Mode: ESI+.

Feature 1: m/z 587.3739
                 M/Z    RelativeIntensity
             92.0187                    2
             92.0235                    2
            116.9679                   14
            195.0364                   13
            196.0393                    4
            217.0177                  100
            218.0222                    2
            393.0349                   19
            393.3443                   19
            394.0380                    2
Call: No confident match or formula. Retention time: 486 s.

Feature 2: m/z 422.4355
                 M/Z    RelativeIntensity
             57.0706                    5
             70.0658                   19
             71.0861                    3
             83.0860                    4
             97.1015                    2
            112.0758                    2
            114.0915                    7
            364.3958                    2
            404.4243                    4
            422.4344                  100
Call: Tentative composition C28H56NO+. Retention time: 507 s.
Fragment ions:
422.4344 = precursor
364.3958 = C25H50N+ (C3H6O lost)
114.0915 = C6H12NO+
112.0758 = C6H10NO+
97.1015 = C7H13+
83.0860 = C6H11+
71.0861 = C5H11+
70.0658 = C4H8N+
57.0706 = C4H9+
Candidates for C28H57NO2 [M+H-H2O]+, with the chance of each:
CCCCCCCCCCCCCCCCCCCCCCNCCCCCC(=O)O (in silico), p=0.13
2-(docosylamino)-3-methylpentanoic acid, CCCCCCCCCCCCCCCCCCCCCCNC(C(=O)O)C(C)CC, p=0.04
not listed, p=0.83

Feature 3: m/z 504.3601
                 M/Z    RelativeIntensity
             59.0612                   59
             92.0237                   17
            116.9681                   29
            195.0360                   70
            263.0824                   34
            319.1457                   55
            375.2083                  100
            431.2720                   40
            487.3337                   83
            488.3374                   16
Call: Composition C30H51NO3P+; not identified further. This ion alone may not settle the call. Retention time: 496 s.
Fragment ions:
487.3337 = C30H48O3P+ (NH3 lost)
431.2720 = C26H40O3P+ (C4H11N lost)
375.2083 = C22H32O3P+
319.1457 = C18H24O3P+

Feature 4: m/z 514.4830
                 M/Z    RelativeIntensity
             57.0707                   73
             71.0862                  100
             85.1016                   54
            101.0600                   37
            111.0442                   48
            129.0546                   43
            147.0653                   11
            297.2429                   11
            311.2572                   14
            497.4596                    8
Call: C31H64NO4+; most likely C31H60O4 as [M+NH4]+. No structure assigned. Class: Fatty Acyls. Retention time: 516 s.
Fragment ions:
147.0653 = C6H11O4+
129.0546 = C6H9O3+
111.0442 = C6H7O2+
101.0600 = C5H9O2+
85.1016 = C6H13+
71.0862 = C5H11+
57.0707 = C4H9+
Candidates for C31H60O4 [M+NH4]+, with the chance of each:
1-O-dodecyl 6-O-tridecyl hexanedioate, CCCCCCCCCCCCCOC(=O)CCCCC(=O)OCCCCCCCCCCCC, p=0.11
CC(C)CCCCCCCCCCOC(=O)CCCCC(=O)OCCCCCCCCCC(C)C (in silico), p=0.04
not listed, p=0.85

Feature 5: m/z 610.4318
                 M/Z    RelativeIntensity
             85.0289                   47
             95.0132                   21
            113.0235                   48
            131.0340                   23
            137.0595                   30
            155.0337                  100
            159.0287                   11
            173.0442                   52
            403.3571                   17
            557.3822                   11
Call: C34H60NO8+; most likely C34H56O8 as [M+NH4]+. No structure assigned. Retention time: 520 s.
Fragment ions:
403.3571 = C27H47O2+
173.0442 = C7H9O5+
159.0287 = C6H7O5+
155.0337 = C7H7O4+
137.0595 = C8H9O2+
131.0340 = C5H7O4+
113.0235 = C5H5O3+
95.0132 = C5H3O2+
85.0289 = C4H5O2+

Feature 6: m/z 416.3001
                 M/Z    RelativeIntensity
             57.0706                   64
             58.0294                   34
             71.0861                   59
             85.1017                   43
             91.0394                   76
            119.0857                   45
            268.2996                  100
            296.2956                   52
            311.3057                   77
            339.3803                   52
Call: Composition C22H42NO6+; not identified further. Retention time: 496 s.
Fragment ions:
296.2956 = C19H38NO+
268.2996 = C18H38N+
119.0857 = C9H11+
91.0394 = C3H7O3+
85.1017 = C6H13+
71.0861 = C5H11+
58.0294 = C2H4NO+
57.0706 = C4H9+

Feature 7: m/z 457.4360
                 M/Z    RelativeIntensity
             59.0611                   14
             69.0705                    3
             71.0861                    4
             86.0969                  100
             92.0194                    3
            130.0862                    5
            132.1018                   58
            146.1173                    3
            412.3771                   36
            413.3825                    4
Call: C27H57N2O3+; most likely C27H53NO3 as [M+NH4]+. No structure assigned. Class: Carboxylic acids and derivatives. Retention time: 525 s.
Fragment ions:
132.1018 = C6H14NO2+
130.0862 = C6H12NO2+
86.0969 = C5H12N+
59.0611 = C2H7N2+
Candidates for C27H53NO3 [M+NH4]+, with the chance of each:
2-(henicosanoylamino)-4-methylpentanoic acid, CCCCCCCCCCCCCCCCCCCCC(=O)NC(CC(C)C)C(=O)O (in silico), p=0.17
2-(henicosanoylamino)-3-methylpentanoic acid, CCCCCCCCCCCCCCCCCCCCC(=O)NC(C(=O)O)C(C)CC (in silico), p=0.03
not listed, p=0.80

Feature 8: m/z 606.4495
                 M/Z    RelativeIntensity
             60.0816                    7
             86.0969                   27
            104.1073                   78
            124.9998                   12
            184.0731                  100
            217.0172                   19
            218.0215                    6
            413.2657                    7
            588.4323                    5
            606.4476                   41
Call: LPC 24:1, C32H64NO7P, [M+H]+; lysophosphatidylcholine by its class-specific fragments. Retention time: 489 s.
Fragment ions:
606.4476 = precursor
184.0731 = C5H15NO4P+
124.9998 = C2H6O4P+
104.1073 = C5H14NO+
86.0969 = C5H12N+
60.0816 = C3H10N+

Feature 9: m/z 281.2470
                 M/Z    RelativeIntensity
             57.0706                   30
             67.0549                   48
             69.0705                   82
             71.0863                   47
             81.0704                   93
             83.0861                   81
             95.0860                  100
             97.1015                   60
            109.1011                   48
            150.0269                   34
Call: Composition C18H33O2+; not identified further. Class: Fatty Acyls. Retention time: 533 s.
Fragment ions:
109.1011 = C8H13+
97.1015 = C7H13+
95.0860 = C7H11+
83.0861 = C6H11+
81.0704 = C6H9+
71.0863 = C5H11+
69.0705 = C5H9+
67.0549 = C5H7+
57.0706 = C4H9+

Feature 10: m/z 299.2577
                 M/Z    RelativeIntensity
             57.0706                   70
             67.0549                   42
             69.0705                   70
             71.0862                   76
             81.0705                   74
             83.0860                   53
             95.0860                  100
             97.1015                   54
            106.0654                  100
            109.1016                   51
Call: Composition C18H35O3+; not identified further. Retention time: 534 s.
Fragment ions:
109.1016 = C8H13+
97.1015 = C7H13+
95.0860 = C7H11+
83.0860 = C6H11+
81.0705 = C6H9+
71.0862 = C5H11+
69.0705 = C5H9+
67.0549 = C5H7+
57.0706 = C4H9+
Candidates, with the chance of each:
FA 18:1+1O, CCCCCCCCC1OC1CCCCCCCC(=O)O as [M+H]+, p=0.25
9,10-Dihydroxystearic acid, CCCCCCCCC(O)C(O)CCCCCCCC(=O)O as [M+H-H2O]+, p=0.05
not listed, p=0.70

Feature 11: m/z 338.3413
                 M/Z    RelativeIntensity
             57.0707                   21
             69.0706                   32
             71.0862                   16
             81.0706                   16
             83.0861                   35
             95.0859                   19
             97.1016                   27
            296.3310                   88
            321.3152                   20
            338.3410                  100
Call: C22H44NO+; most likely C22H43NO as [M+H]+. No structure assigned. Retention time: 541 s.
Fragment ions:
338.3410 = precursor
321.3152 = C22H41O+ (NH3 lost)
296.3310 = C20H42N+ (C2H2O lost)
97.1016 = C7H13+
95.0859 = C7H11+
83.0861 = C6H11+
81.0706 = C6H9+
71.0862 = C5H11+
69.0706 = C5H9+
57.0707 = C4H9+

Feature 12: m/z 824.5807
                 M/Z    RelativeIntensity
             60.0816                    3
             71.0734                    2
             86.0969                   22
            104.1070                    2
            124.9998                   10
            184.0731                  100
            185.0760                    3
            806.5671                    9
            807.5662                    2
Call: Lipid PC 38:5;O (C46H82NO9P, [M+H]+); chains and positions are not fixed. Retention time: 524 s.
Fragment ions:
184.0731 = C5H15NO4P+
124.9998 = C2H6O4P+
86.0969 = C5H12N+

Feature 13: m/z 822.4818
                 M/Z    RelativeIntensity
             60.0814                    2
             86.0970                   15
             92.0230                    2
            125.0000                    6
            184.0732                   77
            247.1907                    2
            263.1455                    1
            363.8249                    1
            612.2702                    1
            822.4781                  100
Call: No confident match or formula. Retention time: 519 s.

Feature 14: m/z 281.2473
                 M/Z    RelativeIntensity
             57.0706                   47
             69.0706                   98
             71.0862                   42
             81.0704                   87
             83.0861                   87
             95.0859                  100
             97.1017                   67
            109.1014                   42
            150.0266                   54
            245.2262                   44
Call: Composition C18H33O2+; not identified further. Class: Fatty Acyls. Retention time: 497 s.
Fragment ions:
245.2262 = C18H29+ (2 H2O lost)
109.1014 = C8H13+
97.1017 = C7H13+
95.0859 = C7H11+
83.0861 = C6H11+
81.0704 = C6H9+
71.0862 = C5H11+
69.0706 = C5H9+
57.0706 = C4H9+

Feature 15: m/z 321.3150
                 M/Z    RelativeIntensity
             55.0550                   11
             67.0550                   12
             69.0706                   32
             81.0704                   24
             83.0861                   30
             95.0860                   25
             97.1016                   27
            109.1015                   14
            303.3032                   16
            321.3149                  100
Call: Composition C22H41O+; not identified further. Class: Fatty Acyls. Possibly formed in the source. Retention time: 516 s.
Fragment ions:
321.3149 = precursor
109.1015 = C8H13+
97.1016 = C7H13+
95.0860 = C7H11+
83.0861 = C6H11+
81.0704 = C6H9+
69.0706 = C5H9+
67.0550 = C5H7+
55.0550 = C4H7+

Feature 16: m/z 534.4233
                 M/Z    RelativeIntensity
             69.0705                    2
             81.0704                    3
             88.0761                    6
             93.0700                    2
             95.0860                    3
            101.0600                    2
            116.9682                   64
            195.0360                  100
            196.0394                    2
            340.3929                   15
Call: Unassigned. Retention time: 523 s.

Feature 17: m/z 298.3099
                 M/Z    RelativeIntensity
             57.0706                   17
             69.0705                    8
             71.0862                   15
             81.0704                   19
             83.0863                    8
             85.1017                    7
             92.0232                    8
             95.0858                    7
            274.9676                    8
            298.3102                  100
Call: Composition C19H40NO+; not identified further. Retention time: 487 s.
Fragment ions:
298.3102 = precursor
95.0858 = C7H11+
85.1017 = C6H13+
83.0863 = C6H11+
81.0704 = C6H9+
71.0862 = C5H11+
69.0705 = C5H9+
57.0706 = C4H9+

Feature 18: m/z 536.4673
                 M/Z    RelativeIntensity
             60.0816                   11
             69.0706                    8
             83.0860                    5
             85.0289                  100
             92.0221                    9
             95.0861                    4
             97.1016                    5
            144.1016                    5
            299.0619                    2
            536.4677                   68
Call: Lipid CAR 26:2 (C33H61NO4, [M+H]+); chains and positions are not fixed. Retention time: 491 s.
Fragment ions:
536.4677 = precursor
144.1016 = C7H14NO2+
97.1016 = C7H13+
95.0861 = C7H11+
85.0289 = C4H5O2+
83.0860 = C6H11+
69.0706 = C5H9+
60.0816 = C3H10N+

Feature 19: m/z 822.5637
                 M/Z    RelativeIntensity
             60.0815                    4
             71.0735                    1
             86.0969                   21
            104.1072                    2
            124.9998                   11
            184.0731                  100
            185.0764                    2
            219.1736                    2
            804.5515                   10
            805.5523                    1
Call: C46H81NO9P+; most likely C46H80NO9P as [M+H]+. No structure assigned. Class: Glycerophospholipids. Retention time: 501 s.
Fragment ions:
184.0731 = C5H15NO4P+
124.9998 = C2H6O4P+
86.0969 = C5H12N+
60.0815 = C3H10N+

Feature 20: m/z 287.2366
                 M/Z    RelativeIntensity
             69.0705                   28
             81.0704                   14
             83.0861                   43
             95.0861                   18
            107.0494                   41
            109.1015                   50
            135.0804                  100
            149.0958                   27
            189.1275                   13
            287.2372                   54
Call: Composition C20H31O+; not identified further. Retention time: 491 s.
Fragment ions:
287.2372 = precursor
189.1275 = C13H17O+ (C7H14 lost)
149.0958 = C10H13O+
135.0804 = C9H11O+
109.1015 = C8H13+
107.0494 = C7H7O+
95.0861 = C7H11+
83.0861 = C6H11+
81.0704 = C6H9+
69.0705 = C5H9+

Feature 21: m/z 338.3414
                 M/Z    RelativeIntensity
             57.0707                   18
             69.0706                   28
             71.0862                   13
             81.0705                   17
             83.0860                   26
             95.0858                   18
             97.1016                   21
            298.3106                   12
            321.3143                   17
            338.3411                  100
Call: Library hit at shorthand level: FA 22:1 amide | C22H43NO | [M+H]+. Compound class: fatty acid amide. Retention time: 480 s.
Fragment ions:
338.3411 = precursor
97.1016 = C7H13+
95.0858 = C7H11+
83.0860 = C6H11+
81.0705 = C6H9+
71.0862 = C5H11+
69.0706 = C5H9+
57.0707 = C4H9+

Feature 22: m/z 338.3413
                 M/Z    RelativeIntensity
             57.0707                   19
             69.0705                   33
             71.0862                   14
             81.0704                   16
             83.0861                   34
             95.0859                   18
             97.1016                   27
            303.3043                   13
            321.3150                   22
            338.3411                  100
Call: Composition C22H44NO+; not identified further. Class: Fatty Acyls. Possibly formed in the source. Retention time: 516 s.
Fragment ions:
338.3411 = precursor
321.3150 = C22H41O+ (NH3 lost)
97.1016 = C7H13+
95.0859 = C7H11+
83.0861 = C6H11+
81.0704 = C6H9+
71.0862 = C5H11+
69.0705 = C5H9+
57.0707 = C4H9+

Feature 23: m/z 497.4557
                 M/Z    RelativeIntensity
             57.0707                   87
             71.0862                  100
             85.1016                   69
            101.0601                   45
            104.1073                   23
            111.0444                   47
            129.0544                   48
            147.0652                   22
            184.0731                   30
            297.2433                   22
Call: Composition C31H61O4+; not identified further. Class: Fatty Acyls. Retention time: 486 s.
Fragment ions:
297.2433 = C18H33O3+
147.0652 = C6H11O4+
129.0544 = C6H9O3+
111.0444 = C6H7O2+
101.0601 = C5H9O2+
85.1016 = C6H13+
71.0862 = C5H11+
57.0707 = C4H9+

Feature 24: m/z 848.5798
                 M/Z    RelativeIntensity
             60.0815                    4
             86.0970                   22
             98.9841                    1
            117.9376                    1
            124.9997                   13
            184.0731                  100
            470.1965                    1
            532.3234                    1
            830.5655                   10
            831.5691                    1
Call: C48H83NO9P+; most likely C48H82NO9P as [M+H]+. No structure assigned. Class: Glycerophospholipids. Retention time: 474 s.
Fragment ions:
184.0731 = C5H15NO4P+
124.9997 = C2H6O4P+
86.0970 = C5H12N+

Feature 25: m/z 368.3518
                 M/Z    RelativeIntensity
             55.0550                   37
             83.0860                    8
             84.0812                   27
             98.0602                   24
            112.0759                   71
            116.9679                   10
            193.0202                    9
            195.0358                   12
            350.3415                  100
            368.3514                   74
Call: Composition C23H46NO2+; not identified further. Retention time: 502 s.
Fragment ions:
368.3514 = precursor
350.3415 = C23H44NO+ (H2O lost)
112.0759 = C6H10NO+
98.0602 = C5H8NO+
84.0812 = C5H10N+
83.0860 = C6H11+
55.0550 = C4H7+

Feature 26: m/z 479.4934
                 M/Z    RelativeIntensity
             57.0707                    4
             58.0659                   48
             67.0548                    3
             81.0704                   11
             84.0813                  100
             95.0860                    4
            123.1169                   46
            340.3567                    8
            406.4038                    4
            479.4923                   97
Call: C31H63N2O+; most likely C31H62N2O as [M+H]+. No structure assigned. Retention time: 537 s.
Fragment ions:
479.4923 = precursor
123.1169 = C9H15+
84.0813 = C5H10N+
81.0704 = C6H9+
58.0659 = C3H8N+
Candidates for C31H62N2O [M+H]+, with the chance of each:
CCCCCCCCCCCCCCCCCCCCCC(=O)NC1CC(C)(C)NC(C)(C)C1 (in silico), p=0.19
not listed, p=0.81

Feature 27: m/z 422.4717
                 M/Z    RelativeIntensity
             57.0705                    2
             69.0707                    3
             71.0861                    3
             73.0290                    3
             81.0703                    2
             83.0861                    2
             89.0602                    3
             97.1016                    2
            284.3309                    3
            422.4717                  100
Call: Composition C29H60N+; not identified further. Retention time: 480 s.
Fragment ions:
422.4717 = precursor
284.3309 = C19H42N+
97.1016 = C7H13+
83.0861 = C6H11+
81.0703 = C6H9+
71.0861 = C5H11+
69.0707 = C5H9+
57.0705 = C4H9+
Candidates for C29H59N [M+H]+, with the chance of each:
CCCCCCCCC1CC1CCCCCCCC(CCCCCCCC)N(C)C, p=0.19
N-methyl-1-(2-octylcyclopropyl)heptadecan-8-amine, CCCCCCCCCC(CCCCCCCC1CC1CCCCCCCC)NC, p=0.07
N,N-dimethyl-2-[(2R)-2-octylcyclopropyl]hexadecan-8-amine, CCCCCCCCC1CC1C(C)CCCCCC(CCCCCCCC)N(C)C, p=0.05
16-methyl-1-[(1S,2R)-2-octylcyclopropyl]heptadecan-9-amine, CCCCCCCCC1CC1CCCCCCCCC(N)CCCCCCC(C)C, p=0.05
not listed, p=0.64

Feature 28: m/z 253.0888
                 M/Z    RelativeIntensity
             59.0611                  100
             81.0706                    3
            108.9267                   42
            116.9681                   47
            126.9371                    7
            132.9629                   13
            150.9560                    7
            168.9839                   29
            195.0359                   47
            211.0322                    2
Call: Unknown. Retention time: 492 s.

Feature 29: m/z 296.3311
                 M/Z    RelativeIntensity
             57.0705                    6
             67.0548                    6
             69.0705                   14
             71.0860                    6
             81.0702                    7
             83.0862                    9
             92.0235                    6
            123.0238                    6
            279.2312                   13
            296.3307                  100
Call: Composition C20H42N+; not identified further. Retention time: 531 s.
Fragment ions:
296.3307 = precursor
83.0862 = C6H11+
81.0702 = C6H9+
71.0860 = C5H11+
69.0705 = C5H9+
67.0548 = C5H7+
57.0705 = C4H9+

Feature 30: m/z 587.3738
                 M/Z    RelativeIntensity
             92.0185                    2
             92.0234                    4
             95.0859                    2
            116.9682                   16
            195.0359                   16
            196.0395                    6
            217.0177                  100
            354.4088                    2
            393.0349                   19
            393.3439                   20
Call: Unknown. Retention time: 508 s.

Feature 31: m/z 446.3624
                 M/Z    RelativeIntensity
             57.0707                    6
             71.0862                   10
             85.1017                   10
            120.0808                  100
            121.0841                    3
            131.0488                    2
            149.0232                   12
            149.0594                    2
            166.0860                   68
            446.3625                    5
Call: [M+H]+ of C28H47NO3; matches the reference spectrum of CCCCCCCCCCCCCCCCCCC(=O)NC(Cc1ccccc1)C(=O)O. The spectrum does not place double bonds or branches. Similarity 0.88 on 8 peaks. Retention time: 479 s.
Fragment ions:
446.3625 = precursor
166.0860 = C9H12NO2+
149.0594 = C9H9O2+
131.0488 = C9H7O+
120.0808 = C8H10N+

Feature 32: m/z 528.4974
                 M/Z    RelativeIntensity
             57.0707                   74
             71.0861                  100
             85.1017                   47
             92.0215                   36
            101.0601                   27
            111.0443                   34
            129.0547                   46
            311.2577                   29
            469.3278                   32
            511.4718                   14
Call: C32H66NO4+; most likely C32H62O4 as [M+NH4]+. No structure assigned. Class: Fatty Acyls. Retention time: 517 s.
Fragment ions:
511.4718 = C32H63O4+ (NH3 lost)
129.0547 = C6H9O3+
111.0443 = C6H7O2+
101.0601 = C5H9O2+
85.1017 = C6H13+
71.0861 = C5H11+
57.0707 = C4H9+
Candidates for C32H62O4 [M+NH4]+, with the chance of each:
bis(11-methyldodecyl) hexanedioate, CC(C)CCCCCCCCCCOC(=O)CCCCC(=O)OCCCCCCCCCCC(C)C, p=0.23
ditridecyl hexanedioate, CCCCCCCCCCCCCOC(=O)CCCCC(=O)OCCCCCCCCCCCCC, p=0.06
bis(3-butylnonyl) hexanedioate, CCCCCCC(CCCC)CCOC(=O)CCCCC(=O)OCCC(CCCC)CCCCCC, p=0.05
not listed, p=0.66

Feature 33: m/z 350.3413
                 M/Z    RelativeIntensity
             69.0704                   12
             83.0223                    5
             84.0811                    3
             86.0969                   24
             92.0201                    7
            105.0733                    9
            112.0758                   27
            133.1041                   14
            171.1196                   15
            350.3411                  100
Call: Composition C23H44NO+; not identified further. This ion alone may not settle the call. Retention time: 502 s.
Fragment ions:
350.3411 = precursor
112.0758 = C6H10NO+
86.0969 = C5H12N+
84.0811 = C5H10N+
69.0704 = C5H9+

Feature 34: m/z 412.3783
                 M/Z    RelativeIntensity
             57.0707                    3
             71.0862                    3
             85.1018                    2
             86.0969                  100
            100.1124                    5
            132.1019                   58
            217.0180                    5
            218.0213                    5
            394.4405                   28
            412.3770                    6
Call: Composition C25H50NO3+; not identified further. Class: Carboxylic acids and derivatives. Retention time: 524 s.
Fragment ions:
412.3770 = precursor
132.1019 = C6H14NO2+
100.1124 = C6H14N+
86.0969 = C5H12N+

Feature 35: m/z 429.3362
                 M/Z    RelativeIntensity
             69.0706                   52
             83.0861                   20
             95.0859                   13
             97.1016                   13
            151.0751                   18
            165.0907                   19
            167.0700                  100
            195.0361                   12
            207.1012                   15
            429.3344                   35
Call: Composition C28H45O3+; not identified further. Class: Prenol lipids. Retention time: 534 s.
Fragment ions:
429.3344 = precursor
207.1012 = C12H15O3+
167.0700 = C9H11O3+
165.0907 = C10H13O2+
151.0751 = C9H11O2+
97.1016 = C7H13+
95.0859 = C7H11+
83.0861 = C6H11+
69.0706 = C5H9+

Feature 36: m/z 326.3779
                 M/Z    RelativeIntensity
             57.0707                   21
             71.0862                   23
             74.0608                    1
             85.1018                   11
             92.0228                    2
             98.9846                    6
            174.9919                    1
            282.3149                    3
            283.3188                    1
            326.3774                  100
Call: Composition C22H48N+; not identified further. Class: Organonitrogen compounds. Retention time: 524 s.
Fragment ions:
326.3774 = precursor
85.1018 = C6H13+
71.0862 = C5H11+
57.0707 = C4H9+

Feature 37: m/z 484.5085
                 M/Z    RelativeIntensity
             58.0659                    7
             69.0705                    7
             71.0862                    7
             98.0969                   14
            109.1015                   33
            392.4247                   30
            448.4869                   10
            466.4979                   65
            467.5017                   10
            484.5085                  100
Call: C31H66NO2+; most likely C31H65NO2 as [M+H]+. No structure assigned. Retention time: 518 s.
Fragment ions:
484.5085 = precursor
466.4979 = C31H64NO+ (H2O lost)
109.1015 = C8H13+
98.0969 = C6H12N+
71.0862 = C5H11+
69.0705 = C5H9+
58.0659 = C3H8N+

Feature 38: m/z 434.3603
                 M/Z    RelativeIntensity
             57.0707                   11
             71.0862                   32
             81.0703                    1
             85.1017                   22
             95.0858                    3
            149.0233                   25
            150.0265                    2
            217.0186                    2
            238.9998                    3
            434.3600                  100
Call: C25H49NNaO3+; most likely C25H49NO3 as [M+Na]+. No structure assigned. Class: Carboxylic acids and derivatives. This ion alone may not settle the call. Retention time: 526 s.
Fragment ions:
434.3600 = precursor
95.0858 = C7H11+
85.1017 = C6H13+
71.0862 = C5H11+
57.0707 = C4H9+

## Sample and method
Species: Homo sapiens
Acquired on: Q-Exactive MS
Study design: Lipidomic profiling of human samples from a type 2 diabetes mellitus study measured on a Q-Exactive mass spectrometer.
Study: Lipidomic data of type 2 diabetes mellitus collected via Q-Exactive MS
